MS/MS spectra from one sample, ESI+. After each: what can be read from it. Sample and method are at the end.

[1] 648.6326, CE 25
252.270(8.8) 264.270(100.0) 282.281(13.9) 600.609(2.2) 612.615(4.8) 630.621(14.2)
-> ceramide; Cer 18:1;O2/24:1; C42H81NO3; [M+H]+. It comes off at 13.9 min.
Peak assignments: 630.621: C42H80NO2+; 612.615: C42H78NO+; 282.281: C18H36NO+

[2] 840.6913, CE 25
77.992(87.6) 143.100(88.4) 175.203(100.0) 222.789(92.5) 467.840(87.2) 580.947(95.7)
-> No annotation. It comes off at 15.0 min.

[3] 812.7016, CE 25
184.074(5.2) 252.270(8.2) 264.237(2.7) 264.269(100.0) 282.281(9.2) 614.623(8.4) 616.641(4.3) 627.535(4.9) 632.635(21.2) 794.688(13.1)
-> Level 3: HexCer 18:1;O2/24:0 | C48H93NO8 | [M+H]+. It comes off at 13.9 min.
Peak assignments: 282.281: C18H36NO+; 252.270: C17H34N+

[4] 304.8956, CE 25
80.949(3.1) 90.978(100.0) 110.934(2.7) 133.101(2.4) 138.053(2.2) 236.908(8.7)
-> No confident match or formula. It comes off at 15.0 min.

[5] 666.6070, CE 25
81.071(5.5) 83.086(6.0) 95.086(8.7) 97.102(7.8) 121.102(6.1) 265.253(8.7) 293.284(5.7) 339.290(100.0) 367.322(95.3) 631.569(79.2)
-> [M+NH4]+ of DG 18:1_20:1, C41H76O5 (rule-based lipid annotation). Chain lengths come from the fragments; sn-positions and double-bond positions are open. It comes off at 13.6 min.
Peak assignments: 631.569: C41H75O4+; 367.322: C23H43O3+; 121.102: C9H13+; 97.102: C7H13+; 95.086: C7H11+; 83.086: C6H11+; 81.071: C6H9+

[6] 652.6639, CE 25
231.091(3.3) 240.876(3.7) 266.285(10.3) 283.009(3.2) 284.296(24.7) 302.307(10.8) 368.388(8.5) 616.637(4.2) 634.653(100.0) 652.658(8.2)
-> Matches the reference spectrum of Cer 42:0;O2: C42H85NO3, ion [M+H]+. (ceramide). It comes off at 15.2 min.
Peak assignments: 652.658: precursor; 634.653: C42H84NO2+; 302.307: C18H40NO2+

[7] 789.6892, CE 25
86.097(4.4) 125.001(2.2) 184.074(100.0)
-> sphingomyelin; SM 40:0;O2; C45H93N2O6P; [M+H]+. Only the total of carbons and double bonds is known. It comes off at 13.0 min.
Peak assignments: 184.074: C5H15NO4P+; 86.097: C5H12N+

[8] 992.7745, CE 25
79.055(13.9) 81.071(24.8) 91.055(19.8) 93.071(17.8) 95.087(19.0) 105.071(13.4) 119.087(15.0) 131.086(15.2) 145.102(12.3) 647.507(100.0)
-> C65H102NO6+; most likely C65H98O6 as [M+NH4]+. No structure assigned. Class: Glycerolipids. It comes off at 15.5 min.
Peak assignments: 647.507: C43H67O4+; 145.102: C11H13+; 131.086: C10H11+; 119.087: C9H11+; 105.071: C8H9+; 95.087: C7H11+; 93.071: C7H9+; 91.055: C7H7+; 81.071: C6H9+; 79.055: C6H7+

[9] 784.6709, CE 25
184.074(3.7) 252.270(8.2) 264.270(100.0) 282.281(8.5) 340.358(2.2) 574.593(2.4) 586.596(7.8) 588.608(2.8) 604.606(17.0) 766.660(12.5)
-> [M+H]+ of HexCer 18:1;O2/22:0, C46H89NO8 (rule-based lipid annotation). It comes off at 12.9 min.
Peak assignments: 766.660: C46H88NO7+; 604.606: C40H78NO2+; 586.596: C40H76NO+; 282.281: C18H36NO+; 264.270: C18H34N+; 252.270: C17H34N+

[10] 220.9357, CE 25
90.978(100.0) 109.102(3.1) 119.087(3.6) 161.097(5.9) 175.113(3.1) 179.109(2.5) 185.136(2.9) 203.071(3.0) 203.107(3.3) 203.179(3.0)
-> No confident match or formula. It comes off at 15.0 min.

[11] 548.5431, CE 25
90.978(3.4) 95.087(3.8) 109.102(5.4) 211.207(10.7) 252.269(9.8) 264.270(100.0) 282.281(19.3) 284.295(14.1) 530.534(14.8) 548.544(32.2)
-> Lipid: Cer 18:1;O2/18:0 (C36H71NO3, [M+H-H2O]+). It comes off at 13.4 min.
Peak assignments: 548.544: precursor; 530.534: C36H68NO+; 282.281: C18H36NO+; 211.207: C14H27O+; 109.102: C8H13+

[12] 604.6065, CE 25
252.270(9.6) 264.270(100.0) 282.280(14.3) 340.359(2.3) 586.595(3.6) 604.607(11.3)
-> Fragments are those of a ceramide. Mass fits Cer 18:1;O2/22:0, C40H79NO3, as [M+H-H2O]+. Double-bond positions are not determined. It comes off at 13.8 min.
Peak assignments: 604.607: precursor; 252.270: C17H34N+

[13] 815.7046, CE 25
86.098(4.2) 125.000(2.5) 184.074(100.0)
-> Level 3: SM 42:1;O2 | C47H95N2O6P | [M+H]+. It comes off at 12.9 min.
Peak assignments: 184.074: C5H15NO4P+; 86.098: C5H12N+

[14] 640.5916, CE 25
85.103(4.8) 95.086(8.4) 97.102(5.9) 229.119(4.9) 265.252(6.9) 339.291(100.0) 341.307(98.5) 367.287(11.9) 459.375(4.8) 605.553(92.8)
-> diacylglycerol; DG 18:0_18:1; C39H74O5; [M+NH4]+. It comes off at 13.6 min.
Peak assignments: 605.553: C39H73O4+; 341.307: C21H41O3+; 339.291: C21H39O3+; 97.102: C7H13+; 95.086: C7H11+; 85.103: C6H13+

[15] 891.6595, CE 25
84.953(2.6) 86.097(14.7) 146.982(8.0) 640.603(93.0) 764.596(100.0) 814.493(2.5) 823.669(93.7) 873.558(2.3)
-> Unknown. It comes off at 13.1 min.

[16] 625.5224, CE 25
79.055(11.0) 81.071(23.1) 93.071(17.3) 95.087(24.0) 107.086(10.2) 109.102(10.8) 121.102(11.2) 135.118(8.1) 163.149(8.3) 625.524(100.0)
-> Ion formula C41H69O4+; adduct and structure open. Class: Glycerolipids. It comes off at 15.5 min.
Peak assignments: 625.524: precursor; 163.149: C12H19+; 135.118: C10H15+; 121.102: C9H13+; 109.102: C8H13+; 107.086: C8H11+; 95.087: C7H11+; 93.071: C7H9+; 81.071: C6H9+; 79.055: C6H7+

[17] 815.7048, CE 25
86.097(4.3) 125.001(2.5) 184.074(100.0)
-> Lipid SM 42:1;O2 (C47H95N2O6P, [M+H]+); chains and positions are not fixed. It comes off at 13.5 min.
Peak assignments: 184.074: C5H15NO4P+; 86.097: C5H12N+

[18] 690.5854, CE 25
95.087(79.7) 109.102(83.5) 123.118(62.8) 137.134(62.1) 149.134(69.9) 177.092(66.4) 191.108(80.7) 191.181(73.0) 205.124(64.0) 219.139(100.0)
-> Ion C46H76NO3+; neutral C46H72O3, RDBE 11; structure open. It comes off at 14.8 min.
Peak assignments: 219.139: C14H19O2+; 205.124: C13H17O2+; 191.181: C14H23+; 191.108: C12H15O2+; 177.092: C11H13O2+; 149.134: C11H17+; 137.134: C10H17+; 123.118: C9H15+; 109.102: C8H13+; 95.087: C7H11+

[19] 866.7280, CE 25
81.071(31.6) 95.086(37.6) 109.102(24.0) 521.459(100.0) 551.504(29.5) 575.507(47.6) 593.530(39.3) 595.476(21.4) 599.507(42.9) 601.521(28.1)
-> [M+NH4]+ of TG 52:7, C55H92O6 (rule-based lipid annotation). It comes off at 15.8 min.
Peak assignments: 599.507: C39H67O4+; 595.476: C39H63O4+; 575.507: C37H67O4+; 521.459: C33H61O4+; 109.102: C8H13+; 95.086: C7H11+; 81.071: C6H9+

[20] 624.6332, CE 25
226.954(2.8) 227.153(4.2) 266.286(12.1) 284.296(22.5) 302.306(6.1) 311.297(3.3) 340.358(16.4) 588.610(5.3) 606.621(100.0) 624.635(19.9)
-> Cer 40:0;O2, C40H81NO3, [M+H]+ (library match). Only the total of carbons and double bonds is known. (ceramide). It comes off at 14.2 min.
Peak assignments: 624.635: precursor; 606.621: C40H80NO2+; 588.610: C40H78NO+; 266.286: C18H36N+

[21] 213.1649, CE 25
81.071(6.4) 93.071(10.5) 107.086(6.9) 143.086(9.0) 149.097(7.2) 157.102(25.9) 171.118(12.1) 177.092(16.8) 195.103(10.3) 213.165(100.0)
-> Ion formula C16H21+; adduct and structure open. It comes off at 14.1 min.
Peak assignments: 213.165: precursor; 171.118: C13H15+; 157.102: C12H13+; 143.086: C11H11+; 107.086: C8H11+; 93.071: C7H9+; 81.071: C6H9+

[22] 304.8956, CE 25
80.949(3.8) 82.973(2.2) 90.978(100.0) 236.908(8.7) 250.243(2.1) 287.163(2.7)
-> Unassigned. It comes off at 14.8 min.

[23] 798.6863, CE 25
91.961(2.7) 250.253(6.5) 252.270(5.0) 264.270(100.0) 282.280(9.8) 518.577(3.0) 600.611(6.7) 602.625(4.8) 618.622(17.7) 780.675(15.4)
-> [M+H]+ of HexCer 18:1;O2/23:0, C47H91NO8 (rule-based lipid annotation). It comes off at 13.4 min.
Peak assignments: 780.675: C47H90NO7+; 618.622: C41H80NO2+; 600.611: C41H78NO+; 252.270: C17H34N+

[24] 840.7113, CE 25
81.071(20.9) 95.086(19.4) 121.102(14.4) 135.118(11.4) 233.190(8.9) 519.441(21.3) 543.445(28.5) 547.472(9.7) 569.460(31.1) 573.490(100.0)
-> triacylglycerol; TG 50:6; C53H90O6; [M+NH4]+. It comes off at 15.5 min.
Peak assignments: 569.460: C37H61O4+; 543.445: C35H59O4+; 135.118: C10H15+; 121.102: C9H13+; 95.086: C7H11+; 81.071: C6H9+

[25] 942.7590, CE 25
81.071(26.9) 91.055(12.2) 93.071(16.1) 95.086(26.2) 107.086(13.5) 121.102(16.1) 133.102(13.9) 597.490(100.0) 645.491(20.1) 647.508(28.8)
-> Lipid: TG 58:11 (C61H96O6, [M+NH4]+). Sum composition; the individual chains are not resolved. It comes off at 15.4 min.
Peak assignments: 647.508: C43H67O4+; 645.491: C43H65O4+; 597.490: C39H65O4+; 133.102: C10H13+; 121.102: C9H13+; 107.086: C8H11+; 95.086: C7H11+; 93.071: C7H9+; 91.055: C7H7+; 81.071: C6H9+

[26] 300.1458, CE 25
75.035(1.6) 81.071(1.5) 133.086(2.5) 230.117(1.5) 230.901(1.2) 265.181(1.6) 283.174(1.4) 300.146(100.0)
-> Unassigned. It comes off at 14.9 min.

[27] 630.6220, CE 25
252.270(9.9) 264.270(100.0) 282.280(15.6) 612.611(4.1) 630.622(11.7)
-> Level 3: Cer 18:1;O2/24:1 | C42H81NO3 | [M+H-H2O]+. It comes off at 13.8 min.
Peak assignments: 630.622: precursor; 612.611: C42H78NO+

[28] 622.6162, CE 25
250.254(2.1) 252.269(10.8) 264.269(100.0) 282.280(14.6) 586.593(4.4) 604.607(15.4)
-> Fragments are those of a ceramide. Mass fits Cer 18:1;O2/22:0, C40H79NO3, as [M+H]+. It comes off at 14.0 min.
Peak assignments: 604.607: C40H78NO2+

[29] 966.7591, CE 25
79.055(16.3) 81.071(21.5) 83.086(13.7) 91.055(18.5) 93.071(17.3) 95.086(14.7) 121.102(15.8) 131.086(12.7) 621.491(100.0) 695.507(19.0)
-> C63H100NO6+; most likely C63H96O6 as [M+NH4]+. No structure assigned. Class: Glycerolipids. It comes off at 15.5 min.
Peak assignments: 695.507: C47H67O4+; 621.491: C41H65O4+; 131.086: C10H11+; 121.102: C9H13+; 95.086: C7H11+; 93.071: C7H9+; 91.055: C7H7+; 83.086: C6H11+; 81.071: C6H9+; 79.055: C6H7+

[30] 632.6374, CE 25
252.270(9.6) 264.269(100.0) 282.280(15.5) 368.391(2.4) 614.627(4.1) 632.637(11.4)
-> Cer 18:1;O2/24:0, C42H83NO3, [M+H-H2O]+; ceramide by its class-specific fragments. It comes off at 14.8 min.
Peak assignments: 632.637: precursor; 614.627: C42H80NO+

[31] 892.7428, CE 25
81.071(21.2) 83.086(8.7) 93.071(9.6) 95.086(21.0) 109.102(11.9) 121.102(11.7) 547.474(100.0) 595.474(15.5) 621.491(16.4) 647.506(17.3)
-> Lipid: TG 54:8 (C57H94O6, [M+NH4]+). Only the total of carbons and double bonds is known. It comes off at 15.8 min.
Peak assignments: 647.506: C43H67O4+; 621.491: C41H65O4+; 121.102: C9H13+; 109.102: C8H13+; 95.086: C7H11+; 93.071: C7H9+; 83.086: C6H11+; 81.071: C6H9+

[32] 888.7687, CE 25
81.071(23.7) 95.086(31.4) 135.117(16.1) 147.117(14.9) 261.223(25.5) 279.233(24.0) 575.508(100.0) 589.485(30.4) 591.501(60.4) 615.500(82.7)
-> Ion formula probably C55H102NO7+. It comes off at 15.3 min.
Peak assignments: 591.501: C37H67O5+; 589.485: C37H65O5+; 575.508: C37H67O4+; 279.233: C18H31O2+; 261.223: C18H29O+; 147.117: C11H15+; 135.117: C10H15+; 95.086: C7H11+; 81.071: C6H9+

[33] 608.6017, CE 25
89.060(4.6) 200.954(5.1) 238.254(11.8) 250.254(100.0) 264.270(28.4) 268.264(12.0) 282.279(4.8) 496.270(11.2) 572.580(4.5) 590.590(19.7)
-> C39H78NO3+; most likely C39H77NO3 as [M+H]+. No structure assigned. Class: Sphingolipids. It comes off at 13.3 min.
Peak assignments: 590.590: C39H76NO2+; 572.580: C39H74NO+; 264.270: C18H34N+; 250.254: C17H32N+

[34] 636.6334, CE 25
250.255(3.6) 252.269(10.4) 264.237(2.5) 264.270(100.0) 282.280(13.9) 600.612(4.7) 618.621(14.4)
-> Level 3: Cer 18:1;O2/23:0 | C41H81NO3 | [M+H]+. It comes off at 14.4 min.
Peak assignments: 618.621: C41H80NO2+; 600.612: C41H78NO+; 282.280: C18H36NO+

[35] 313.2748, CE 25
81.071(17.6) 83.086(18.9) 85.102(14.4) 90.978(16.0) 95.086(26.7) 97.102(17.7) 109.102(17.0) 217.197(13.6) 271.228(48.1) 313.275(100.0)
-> Ion formula C19H37O3+; adduct and structure open. Possibly formed in the source. It comes off at 14.0 min.
Peak assignments: 313.275: precursor; 271.228: C16H31O3+; 217.197: C16H25+; 109.102: C8H13+; 97.102: C7H13+; 95.086: C7H11+; 85.102: C6H13+; 83.086: C6H11+; 81.071: C6H9+

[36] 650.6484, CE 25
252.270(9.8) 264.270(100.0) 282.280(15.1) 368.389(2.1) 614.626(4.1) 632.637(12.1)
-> Lipid: Cer 18:1;O2/24:0 (C42H83NO3, [M+H]+). Double-bond positions are not determined. It comes off at 14.9 min.
Peak assignments: 632.637: C42H82NO2+; 614.626: C42H80NO+

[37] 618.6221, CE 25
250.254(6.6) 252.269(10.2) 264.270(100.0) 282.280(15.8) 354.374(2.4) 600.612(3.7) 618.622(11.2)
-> Head-group and chain ions give ceramide: Cer 18:1;O2/23:0, C41H81NO3, [M+H-H2O]+. It comes off at 14.4 min.

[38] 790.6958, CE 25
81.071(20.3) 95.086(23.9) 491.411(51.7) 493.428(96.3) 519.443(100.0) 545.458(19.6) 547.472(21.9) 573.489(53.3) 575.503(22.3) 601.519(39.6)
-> Lipid: TG 46:3 (C49H88O6, [M+NH4]+). It comes off at 15.6 min.
Peak assignments: 519.443: C33H59O4+; 493.428: C31H57O4+; 95.086: C7H11+; 81.071: C6H9+

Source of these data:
Source: Mus musculus
Instrument: Thermo Q Exactive Plus Orbitrap
Run details: material: liver; treatment: high-fat diet; method: positive mode, reversed phase C18; genotype: LBP overexpression knock-in (LBP KI/KI); time: 16 weeks; chromatography: Reversed phase; ACQUITY UPLC CSH C18 (100 x 2.1mm,1.7um)
Dataset: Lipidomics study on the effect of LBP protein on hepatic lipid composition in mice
